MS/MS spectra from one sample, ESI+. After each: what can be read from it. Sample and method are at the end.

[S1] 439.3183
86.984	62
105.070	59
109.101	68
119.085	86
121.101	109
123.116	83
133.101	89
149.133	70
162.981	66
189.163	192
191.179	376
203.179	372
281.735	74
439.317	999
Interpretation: Ion formula C27H44NaO3+; adduct and structure open. This ion alone may not settle the call. Observed at 7.7 min.
Peak formulas, by exact mass: m/z 439.317 precursor; m/z 203.179 C15H23+; m/z 191.179 C14H23+; m/z 189.163 C14H21+; m/z 149.133 C11H17+; m/z 133.101 C10H13+; m/z 123.116 C9H15+; m/z 121.101 C9H13+; m/z 119.085 C9H11+; m/z 109.101 C8H13+; m/z 105.070 C8H9+; m/z 86.984 C4NaO+

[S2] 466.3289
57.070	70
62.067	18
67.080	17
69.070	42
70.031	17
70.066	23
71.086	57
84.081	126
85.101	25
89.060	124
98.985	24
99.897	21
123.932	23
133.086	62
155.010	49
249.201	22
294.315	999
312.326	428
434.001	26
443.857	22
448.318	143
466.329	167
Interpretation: Level 3: C23H48NO6P | [M+H]+ | LPE O-18:1 or isomer. Double-bond position and branching are not determined. Belongs to ether lysophosphatidylethanolamine. Observed at 7.1 min.
Peak formulas, by exact mass: m/z 466.329 precursor; m/z 448.318 C23H47NO5P+ (loss of H2O); m/z 312.326 C20H42NO+; m/z 294.315 C20H40N+; m/z 98.985 H4O4P+; m/z 84.081 C5H10N+

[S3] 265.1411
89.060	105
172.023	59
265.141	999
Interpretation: Ion formula C13H22NaO4+; adduct and structure open. This ion alone may not settle the call. Observed at 2.9 min.
Peak formulas, by exact mass: m/z 265.141 precursor; m/z 89.060 C4H9O2+

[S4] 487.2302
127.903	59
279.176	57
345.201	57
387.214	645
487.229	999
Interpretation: Ion formula C25H36NaO8+; adduct and structure open. Observed at 6.0 min.
Peak formulas, by exact mass: m/z 487.229 precursor; m/z 387.214 C21H32NaO5+

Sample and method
Mass spectrometer: Q Exactive
This injection: method: C18 reversed-phase, positive mode, Q Exactive DDA; run type: pooled QC
Study: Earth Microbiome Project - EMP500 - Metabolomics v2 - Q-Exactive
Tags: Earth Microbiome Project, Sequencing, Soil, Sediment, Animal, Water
